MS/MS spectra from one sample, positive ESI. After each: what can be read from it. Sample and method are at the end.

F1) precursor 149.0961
69.0338 (3, C4H5O+ (C6H8 lost)), 79.0544 (6, C6H7+ (C4H6O lost)), 91.0542 (16, C7H7+ (C3H6O lost)), 93.0699 (17, C7H9+ (C3H4O lost)), 105.0335 (3, C7H5O+ (C3H8 lost)), 105.0698 (14, C8H9+ (C2H4O lost)), 107.0854 (7, C8H11+ (C2H2O lost)), 109.0648 (4, C7H9O+ (C3H4 lost)), 116.0619 (5, C9H8+•), 121.0647 (15, C8H9O+ (C2H4 lost)), 121.1011 (30), 123.0803 (3, C8H11O+ (C2H2 lost)), 131.0854 (19, C10H11+ (H2O lost)), 149.0960 (100, precursor)
-> Composition C10H13O+; not identified further. (p = 1.00). RT 2.7 min.

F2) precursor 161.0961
69.0338 (69, C4H5O+ (C7H8 lost)), 91.0542 (10, C7H7+ (C4H6O lost)), 93.0699 (4, C7H9+ (C4H4O lost)), 105.0699 (42, C8H9+ (C3H4O lost)), 119.0491 (5, C8H7O+ (C3H6 lost)), 119.0855 (14, C9H11+ (C2H2O lost)), 121.0647 (4, C8H9O+ (C3H4 lost)), 128.0620 (16, C10H8+•), 131.0854 (4, C10H11+ (CH2O lost)), 133.0648 (7, C9H9O+ (C2H4 lost)), 133.1011 (35, C10H13+ (CO lost)), 143.0855 (53, C11H11+ (H2O lost)), 146.0725 (9, C10H10O+•), 161.0961 (100, precursor)
-> Composition C11H13O+; not identified further. (p = 1.00). RT 3.0 min.

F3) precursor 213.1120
55.0547 (11, C4H7+), 83.0492 (19, C5H7O+), 107.0855 (20, C8H11+), 125.0232 (12, C6H5O3+ (C5H12O lost)), 125.0596 (12, C7H9O2+ (C4H8O2 lost)), 135.0803 (21, C9H11O+ (C2H6O3 lost)), 139.0389 (47, C7H7O3+ (C4H10O lost)), 139.0752 (20, C8H11O2+ (C3H6O2 lost)), 139.1117 (13, C9H15O+ (C2H2O3 lost)), 157.0860 (11, C8H13O3+ (C3H4O lost)), 167.0706 (14, C9H11O3+ (C2H6O lost)), 167.1066 (13, C10H15O2+ (CH2O2 lost)), 195.1018 (100, C11H15O3+ (H2O lost)), 213.1121 (82, precursor)
-> Likely formula C11H16O4 ([M+H]+, ion C11H17O4+). (p = 0.96). RT 3.0 min.

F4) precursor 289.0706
93.0699 (8, C7H9+), 109.0648 (12, C7H9O+), 123.0803 (7), 135.0805 (9), 149.0233 (100, C8H5O3+), 149.0963 (12), 161.0961 (8), 229.0493 (42, C13H9O4+ (C2H4O2 lost)), 243.0648 (20, C14H11O4+ (CH2O2 lost)), 246.0526 (8), 257.0444 (50, C14H9O5+ (CH4O lost)), 261.0759 (58, C14H13O5+ (CO lost)), 271.0602 (7, C15H11O5+ (H2O lost)), 289.0701 (80, precursor)
-> Composition C15H13O6+; not identified further. (p = 0.99). RT 3.0 min.

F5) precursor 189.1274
69.0338 (5, C4H5O+), 105.0698 (10, C8H9+ (C5H8O lost)), 119.0855 (20, C9H11+ (C4H6O lost)), 131.0854 (5, C10H11+ (C3H6O lost)), 133.1011 (9, C10H13+ (C3H4O lost)), 143.0854 (5, C11H11+ (C2H6O lost)), 147.0803 (18, C10H11O+ (C3H6 lost)), 147.1167 (16, C11H15+ (C2H2O lost)), 156.0933 (7, C12H12+•), 161.0960 (12, C11H13O+ (C2H4 lost)), 161.1324 (20, C12H17+ (CO lost)), 171.1167 (18, C13H15+ (H2O lost)), 174.1038 (16, C12H14O+•), 189.1272 (100, precursor)
-> Composition C13H17O+; not identified further. (p = 0.99). RT 2.6 min.

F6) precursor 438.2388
72.0810 (22, C4H10N+), 147.0440 (87, C9H7O2+), 203.1178 (6, C12H15N2O+), 204.1019 (100, C12H14NO2+), 218.1175 (7), 221.1285 (11, C12H17N2O2+), 274.1909 (5, C16H24N3O+), 275.1753 (21, C16H23N2O2+), 292.2018 (68, C16H26N3O2+), 421.2117 (4, C25H29N2O4+ (NH3 lost)), 438.2388 (46, precursor)
-> C25H31N3O4, [M+H]+: Dicoumaroyl Spermidine or an isomer (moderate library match). O=C(C=Cc1ccc(O)cc1)NCCCCNCCCNC(=O)C=Cc1ccc(O)cc1. Belongs to Benzene and substituted derivatives. RT 3.0 min.

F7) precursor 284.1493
69.0702 (15, C5H9+), 87.0441 (3, C4H7O2+), 87.0805 (3, C5H11O+), 97.0648 (3, C6H9O+), 130.0651 (3, C9H8N+), 138.0549 (41, C7H8NO2+), 156.0654 (24, C7H10NO3+), 284.1493 (100, precursor)
-> Best ion formula, uncertain: C14H22NO5+. (p = 0.58). RT 3.1 min.

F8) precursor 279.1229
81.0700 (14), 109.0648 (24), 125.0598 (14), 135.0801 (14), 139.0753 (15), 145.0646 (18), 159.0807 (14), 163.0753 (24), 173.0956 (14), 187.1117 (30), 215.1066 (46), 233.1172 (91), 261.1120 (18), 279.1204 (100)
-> Unassigned. RT 3.1 min.

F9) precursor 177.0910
69.0338 (18, C4H5O+), 91.0542 (18, C7H7+ (C4H6O2 lost)), 93.0699 (23, C7H9+ (C4H4O2 lost)), 117.0334 (20, C8H5O+ (C3H8O lost)), 121.0648 (38, C8H9O+ (C3H4O lost)), 121.1012 (21), 131.0855 (63, C10H11+ (CH2O2 lost)), 135.0440 (15, C8H7O2+ (C3H6 lost)), 145.0284 (34), 149.0598 (26, C9H9O2+ (C2H4 lost)), 149.0961 (100, C10H13O+ (CO lost)), 159.0805 (20, C11H11O+ (H2O lost)), 163.0389 (23), 177.0909 (79, precursor)
-> Composition C11H13O2+; not identified further. (p = 0.99). RT 2.8 min.

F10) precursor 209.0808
83.0493 (20, C5H7O+), 91.0543 (16, C7H7+), 93.0699 (96, C7H9+), 95.0855 (14, C7H11+), 111.0805 (47, C7H11O+ (C4H2O3 lost)), 121.0648 (41, C8H9O+ (C3H4O3 lost)), 125.0597 (23, C7H9O2+ (C4H4O2 lost)), 125.0961 (71, C8H13O+ (C3O3 lost)), 139.0390 (21, C7H7O3+ (C4H6O lost)), 139.0753 (100, C8H11O2+ (C3H2O2 lost)), 149.0597 (42, C9H9O2+ (C2H4O2 lost)), 153.0910 (55, C9H13O2+ (C2O2 lost)), 167.0703 (45, C9H11O3+ (C2H2O lost)), 209.0808 (21, precursor)
-> Composition C11H13O4+; not identified further. Likely class: Pyrans. (p = 1.00). RT 3.1 min.

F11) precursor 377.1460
57.0340 (8, C3H5O+), 69.0338 (14, C4H5O+), 71.0494 (4, C4H7O+), 81.0336 (5, C5H5O+), 99.0441 (10, C5H7O2+), 172.0869 (10, C10H10N3+), 216.0769 (7, C11H10N3O2+), 243.0877 (100, C12H11N4O2+ (piece *n1c2nc(=O)[nH]c(=O)c-2nc2cc(C)c(C)cc21)), 359.1347 (5, C17H19N4O5+ (H2O lost)), 377.1454 (88, precursor)
-> [M+H]+ of Riboflavin (C17H20N4O6); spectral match. Cc1cc2nc3c(=O)[nH]c(=O)nc-3n(CC(O)C(O)C(O)CO)c2cc1C. Class: Organoheterocyclic compounds / Pteridines and derivatives. RT 2.5 min.

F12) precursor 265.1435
95.0491 (16, C6H7O+), 105.0698 (20, C8H9+), 111.0440 (51, C6H7O2+), 119.0855 (17, C9H11+), 133.0647 (14, C9H9O+), 145.1011 (18, C11H13+), 147.0803 (30, C10H11O+), 159.0805 (21, C11H11O+), 159.1167 (23, C12H15+), 175.0753 (44, C11H11O2+ (C4H10O2 lost)), 187.1116 (19, C13H15O+ (C2H6O3 lost)), 189.0909 (15, C12H13O2+ (C3H8O2 lost)), 193.0858 (60, C11H13O3+ (C4H8O lost)), 265.1434 (100, precursor)
-> Composition C15H21O4+; not identified further. (p = 1.00). RT 2.9 min.

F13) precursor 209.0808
135.0803 (8, C9H11O+ (C2H2O3 lost)), 163.0753 (24, C10H11O2+ (CH2O2 lost)), 191.0701 (100, C11H11O3+ (H2O lost)), 209.0807 (22, precursor)
-> Likely formula C11H12O4 ([M+H]+, ion C11H13O4+). (p = 0.94). RT 2.7 min.

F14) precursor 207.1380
95.0855 (99, C7H11+), 105.0698 (16, C8H9+), 107.0854 (23, C8H11+), 119.0854 (39, C9H11+ (C4H8O2 lost)), 121.1011 (21), 123.0803 (100, C8H11O+ (C5H8O lost)), 123.1166 (14, C9H15+ (C4H4O2 lost)), 147.0802 (20, C10H11O+ (C3H8O lost)), 147.1166 (21, C11H15+ (C2H4O2 lost)), 149.0960 (48, C10H13O+ (C3H6O lost)), 161.1323 (39, C12H17+ (CH2O2 lost)), 165.1272 (16, C11H17O+ (C2H2O lost)), 189.1271 (36, C13H17O+ (H2O lost)), 207.1377 (60, precursor)
-> Composition C13H19O2+; not identified further. (p = 1.00). RT 2.6 min.
Structure candidates for C13H18O2 [M+H]+, most likely first: 0.08 4-Oxo-b-ionone, CC(=O)C=CC1=C(C)C(=O)CCC1(C)C | 0.05 3,5,5-trimethyl-4-[(E)-3-oxobut-1-enyl]cyclohex-2-en-1-one, CC(=O)C=CC1C(C)=CC(=O)CC1(C)C | 0.87 something else

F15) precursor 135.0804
55.0183 (26, C3H3O+ (C6H8 lost)), 67.0546 (2, C5H7+ (C4H4O lost)), 79.0544 (40, C6H7+ (C3H4O lost)), 91.0542 (10, C7H7+ (C2H4O lost)), 93.0699 (19, C7H9+ (C2H2O lost)), 95.0492 (3, C6H7O+ (C3H4 lost)), 105.0699 (4, C8H9+ (CH2O lost)), 107.0491 (6, C7H7O+ (C2H4 lost)), 107.0855 (26, C8H11+ (CO lost)), 109.0648 (2, C7H9O+ (C2H2 lost)), 115.0541 (3), 117.0698 (11, C9H9+ (H2O lost)), 135.0803 (100, precursor)
-> Composition C9H11O+; not identified further. Possibly formed in the source. (p = 0.99). RT 3.0 min.

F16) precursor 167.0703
79.0544 (22, C6H7+ (C3H4O3 lost)), 93.0699 (100, C7H9+ (C2H2O3 lost)), 95.0855 (34, C7H11+ (C2O3 lost)), 107.0855 (73), 111.0440 (23, C6H7O2+ (C3H4O lost)), 111.0804 (43, C7H11O+ (C2O2 lost)), 121.0648 (69, C8H9O+ (CH2O2 lost)), 121.1011 (58), 123.0804 (22, C8H11O+ (CO2 lost)), 125.0710 (19), 139.0753 (60, C8H11O2+ (CO lost)), 149.0597 (27, C9H9O2+ (H2O lost)), 149.0961 (36), 167.0704 (96, precursor)
-> Likely formula C9H10O3 ([M+H]+, ion C9H11O3+). (p = 0.73). RT 2.8 min.

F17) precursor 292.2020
72.0811 (44, C4H10N+), 112.1123 (4, C7H14N+), 129.1389 (4), 136.0619 (6), 147.0440 (55, C9H7O2+), 204.1019 (100, C12H14NO2+ (C4H12N2 lost)), 218.1177 (5), 221.1289 (10, C12H17N2O2+ (C4H9N lost)), 274.0784 (4), 274.1082 (10), 275.1754 (30, C16H23N2O2+ (NH3 lost)), 292.2027 (56, precursor)
-> Level 3: related to the [M+H]+ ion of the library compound, NCCCCNCCCNC(=O)C=Cc1ccccc1, with +O (+15.9949 Da). Formula C16H25N3O2, [M+H]+. Suggests an extra oxygen (hydroxylated or oxidized form). The formula is firmer than the structure. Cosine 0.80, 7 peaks. RT 3.1 min.

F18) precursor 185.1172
67.0546 (14, C5H7+), 71.0494 (49, C4H7O+), 81.0700 (36, C6H9+), 85.0649 (25, C5H9O+), 93.0699 (33, C7H9+ (C3H8O3 lost)), 95.0856 (16, C7H11+ (C3H6O3 lost)), 107.0855 (21, C8H11+ (C2H6O3 lost)), 121.1012 (100), 123.1168 (23, C9H15+ (CH2O3 lost)), 125.0596 (24, C7H9O2+ (C3H8O lost)), 139.0753 (18, C8H11O2+ (C2H6O lost)), 139.1117 (42, C9H15O+ (CH2O2 lost)), 167.1067 (25, C10H15O2+ (H2O lost)), 185.1171 (22, precursor)
-> Likely formula C10H16O3 ([M+H]+, ion C10H17O3+). (p = 0.91). RT 2.6 min.

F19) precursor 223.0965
83.0493 (10, C5H7O+), 93.0699 (7, C7H9+), 111.0804 (8, C7H11O+), 121.0647 (8, C8H9O+), 123.0803 (7, C8H11O+), 149.0961 (12, C10H13O+ (C2H2O3 lost)), 159.1168 (7), 163.0753 (7, C10H11O2+ (C2H4O2 lost)), 163.1117 (7), 177.1273 (8), 179.0702 (100, C10H11O3+ (C2H4O lost)), 205.1221 (14), 208.0366 (10), 223.0961 (99, precursor)
-> Composition C12H15O4+; not identified further. (p = 1.00). RT 2.9 min.

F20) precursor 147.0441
91.0543 (58, C7H7+ (C2O2 lost)), 105.0699 (5), 119.0491 (100, C8H7O+ (CO lost)), 119.0854 (8), 147.0440 (79, precursor)
-> Composition C9H7O2+; not identified further. (p = 1.00). RT 2.4 min.

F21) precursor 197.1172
107.0855 (30, C8H11+ (C3H6O3 lost)), 109.0650 (15, C7H9O+ (C4H8O2 lost)), 109.1012 (15, C8H13+ (C3H4O3 lost)), 113.0598 (12, C6H9O2+ (C5H8O lost)), 119.0856 (12, C9H11+ (C2H6O3 lost)), 123.0804 (100, C8H11O+ (C3H6O2 lost)), 133.1011 (21, C10H13+ (CH2O2 + H2O lost)), 137.0598 (18, C8H9O2+ (C3H8O lost)), 137.0960 (46, C9H13O+ (C2H4O2 lost)), 151.0755 (20, C9H11O2+ (C2H6O lost)), 151.1118 (17, C10H15O+ (CH2O2 lost)), 165.0909 (21, C10H13O2+ (CH4O lost)), 179.1062 (23, C11H15O2+ (H2O lost)), 197.1171 (34, precursor)
-> Composition C11H17O3+; not identified further. (p = 1.00). RT 2.7 min.

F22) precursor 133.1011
67.0546 (5, C5H7+ (C5H6 lost)), 79.0544 (5, C6H7+ (C4H6 lost)), 91.0542 (100, C7H7+ (C3H6 lost)), 105.0699 (67, C8H9+ (C2H4 lost)), 131.0856 (4), 133.1011 (72, precursor)
-> Composition C10H13+; not identified further. Possibly formed in the source. (p = 1.00). RT 2.8 min.

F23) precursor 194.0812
56.9653 (4), 58.0656 (17, C3H8N+), 72.0447 (6, C3H6NO+), 79.0544 (4, C6H7+), 105.0335 (8, C7H5O+ (C3H7NO2 lost)), 117.0699 (5, C9H9+ (CH3NO3 lost)), 123.0440 (5, C7H7O2+ (C3H5NO lost)), 134.1046 (6), 135.0439 (58, C8H7O2+ (C2H5NO lost)), 149.0233 (91, C8H5O3+ (C2H7N lost)), 189.0432 (9), 194.0810 (100, precursor)
-> Likely formula C10H11NO3 ([M+H]+, ion C10H12NO3+). Likely class: Benzene and substituted derivatives. (p = 0.91). RT 2.5 min.

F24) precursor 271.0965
79.0544 (28, C6H7+), 91.0542 (6, C7H7+), 95.0491 (10, C6H7O+), 107.0490 (100, C7H7O+), 108.0568 (5), 119.0490 (6, C8H7O+), 123.0439 (5, C7H7O2+), 135.0439 (11, C8H7O2+), 136.0518 (13, C8H8O2+•), 137.0595 (5, C8H9O2+), 207.0802 (8, C15H11O+ (CH2O2 + H2O lost)), 235.0752 (20, C16H11O2+ (2 H2O lost))
-> Composition C16H15O4+; not identified further. (p = 0.99). RT 2.9 min.

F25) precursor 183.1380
81.0700 (20, C6H9+), 95.0855 (19, C7H11+ (C4H8O2 lost)), 109.1012 (10, C8H13+ (C3H6O2 lost)), 119.0854 (10, C9H11+ (C2H8O2 lost)), 121.1011 (16), 123.0804 (14, C8H11O+ (C3H8O lost)), 123.1168 (100, C9H15+ (C2H4O2 lost)), 137.0960 (19, C9H13O+ (C2H6O lost)), 137.1324 (15, C10H17+ (CH2O2 lost)), 139.0753 (25, C8H11O2+ (C3H8 lost)), 147.1169 (12, C11H15+ (2 H2O lost)), 165.0909 (12), 165.1274 (14, C11H17O+ (H2O lost)), 183.1379 (16, precursor)
-> Likely formula C11H18O2 ([M+H]+, ion C11H19O2+). (p = 0.76). RT 3.0 min.
Structure candidates for C11H18O2 [M+H]+, most likely first: 0.09 CC1(C)CCCC2(C)OC(=O)CC12 | 0.07 6-(3-hexenyl)tetrahydro-2H-pyran-2-one, CCC=CCCC1CCCC(=O)O1 | 0.84 something else

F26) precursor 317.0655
111.0077 (10, C5H3O3+), 149.0233 (47, C8H5O3+), 205.0494 (5, C11H9O4+), 207.0653 (5), 228.0415 (4), 229.0494 (16, C13H9O4+ (C3H4O3 lost)), 233.0444 (41, C12H9O5+ (C4H4O2 lost)), 243.0649 (7, C14H11O4+ (C2H2O3 lost)), 246.0527 (4), 257.0444 (18, C14H9O5+ (C2H4O2 lost)), 261.0757 (29, C14H13O5+ (C2O2 lost)), 289.0704 (32, C15H13O6+ (CO lost)), 302.0419 (41, C15H10O7+•), 317.0658 (100, precursor)
-> Composition C16H13O7+; not identified further. (p = 1.00). RT 3.0 min.

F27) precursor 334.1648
85.0649 (3, C5H9O+), 204.1018 (17, C12H14NO2+), 288.1592 (34, C17H22NO3+ (CH2O2 lost)), 334.1647 (100, precursor)
-> Likely formula C18H23NO5 ([M+H]+, ion C18H24NO5+). (p = 0.99). RT 2.8 min.

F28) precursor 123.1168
57.0704 (6, C4H9+ (C5H6 lost)), 67.0546 (15, C5H7+ (C4H8 lost)), 79.0544 (12, C6H7+ (C3H8 lost)), 81.0700 (100, C6H9+ (C3H6 lost)), 95.0855 (20, C7H11+ (C2H4 lost)), 123.1167 (58, precursor)
-> Composition C9H15+; not identified further. (p = 1.00). RT 2.9 min.

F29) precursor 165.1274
81.0700 (20, C6H9+ (C5H8O lost)), 91.0542 (17, C7H7+ (C4H10O lost)), 93.0699 (14, C7H9+ (C4H8O lost)), 95.0855 (16, C7H11+ (C4H6O lost)), 105.0699 (17, C8H9+ (C3H8O lost)), 109.0648 (19, C7H9O+ (C4H8 lost)), 109.1012 (17, C8H13+ (C3H4O lost)), 119.0855 (35, C9H11+ (C2H6O lost)), 121.0648 (14, C8H9O+ (C3H8 lost)), 121.1012 (24), 123.0804 (15, C8H11O+ (C3H6 lost)), 137.0961 (100, C9H13O+ (C2H4 lost)), 147.1167 (17, C11H15+ (H2O lost)), 165.1274 (35, precursor)
-> Composition C11H17O+; not identified further. Likely class: Organooxygen compounds. (p = 1.00). RT 3.0 min.

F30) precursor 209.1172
57.0340 (13, C3H5O+), 71.0494 (20, C4H7O+), 79.0544 (13, C6H7+), 93.0699 (17, C7H9+), 107.0855 (13, C8H11+), 109.0648 (100, C7H9O+), 131.0855 (18, C10H11+ (C2H6O3 lost)), 135.0803 (16, C9H11O+ (C3H6O2 lost)), 145.1011 (22, C11H13+ (CH2O2 + H2O lost)), 149.0960 (73, C10H13O+ (C2H4O2 lost)), 163.1117 (30, C11H15O+ (CH2O2 lost)), 191.1065 (24, C12H15O2+ (H2O lost)), 199.0864 (13), 209.1168 (46, precursor)
-> Composition C12H17O3+; not identified further. (p = 1.00). RT 2.5 min.

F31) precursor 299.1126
97.0648 (65, C6H9O+), 109.0647 (25, C7H9O+), 151.0753 (23, C9H11O2+), 185.0443 (38, C8H9O5+), 191.1065 (30, C12H15O2+), 207.1015 (30, C12H15O3+ (C2H4O4 lost)), 219.1014 (33, C13H15O3+ (CH4O4 lost)), 221.0807 (83, C12H13O4+ (C2H6O3 lost)), 225.1121 (21, C12H17O4+ (C2H2O3 lost)), 235.0965 (79, C13H15O4+ (CH2O2 + H2O lost)), 245.0807 (53, C14H13O4+ (3 H2O lost)), 253.1069 (100, C13H17O5+ (CH2O2 lost)), 263.0914 (39, C14H15O5+ (2 H2O lost)), 281.1017 (84, C14H17O6+ (H2O lost))
-> Likely formula C14H18O7 ([M+H]+, ion C14H19O7+). (p = 0.87). RT 2.7 min.

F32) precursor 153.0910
55.0547 (9, C4H7+ (C5H6O2 lost)), 67.0546 (37, C5H7+ (C4H6O2 lost)), 79.0544 (14, C6H7+ (C3H6O2 lost)), 81.0700 (17, C6H9+ (C3H4O2 lost)), 83.0492 (9, C5H7O+ (C4H6O lost)), 93.0698 (17, C7H9+ (C2H4O2 lost)), 107.0855 (23, C8H11+ (CH2O2 lost)), 109.1011 (18, C8H13+ (CO2 lost)), 111.0440 (8, C6H7O2+ (C3H6 lost)), 111.0804 (22, C7H11O+ (C2H2O lost)), 125.0597 (8, C7H9O2+ (C2H4 lost)), 125.0960 (15, C8H13O+ (CO lost)), 135.0803 (26, C9H11O+ (H2O lost)), 153.0909 (100, precursor)
-> Composition C9H13O2+; not identified further. (p = 1.00). RT 3.0 min.

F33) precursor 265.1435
119.0856 (61, C9H11+), 135.0803 (83, C9H11O+), 147.0804 (44, C10H11O+), 159.1168 (49, C12H15+), 161.0961 (48, C11H13O+), 165.0911 (47, C10H13O2+), 175.0754 (100, C11H11O2+ (C4H10O2 lost)), 175.1115 (45, C12H15O+ (C3H6O3 lost)), 187.1117 (55, C13H15O+ (C2H6O3 lost)), 193.0859 (44, C11H13O3+ (C4H8O lost)), 201.1273 (46, C14H17O+ (CH2O2 + H2O lost)), 203.1064 (59, C13H15O2+ (C2H6O2 lost)), 247.1327 (48, C15H19O3+ (H2O lost)), 265.1433 (86, precursor)
-> Composition C15H21O4+; not identified further. (p = 1.00). RT 2.4 min.

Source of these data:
Source given for the study: environmental samples
MS platform: Q Exactive
Study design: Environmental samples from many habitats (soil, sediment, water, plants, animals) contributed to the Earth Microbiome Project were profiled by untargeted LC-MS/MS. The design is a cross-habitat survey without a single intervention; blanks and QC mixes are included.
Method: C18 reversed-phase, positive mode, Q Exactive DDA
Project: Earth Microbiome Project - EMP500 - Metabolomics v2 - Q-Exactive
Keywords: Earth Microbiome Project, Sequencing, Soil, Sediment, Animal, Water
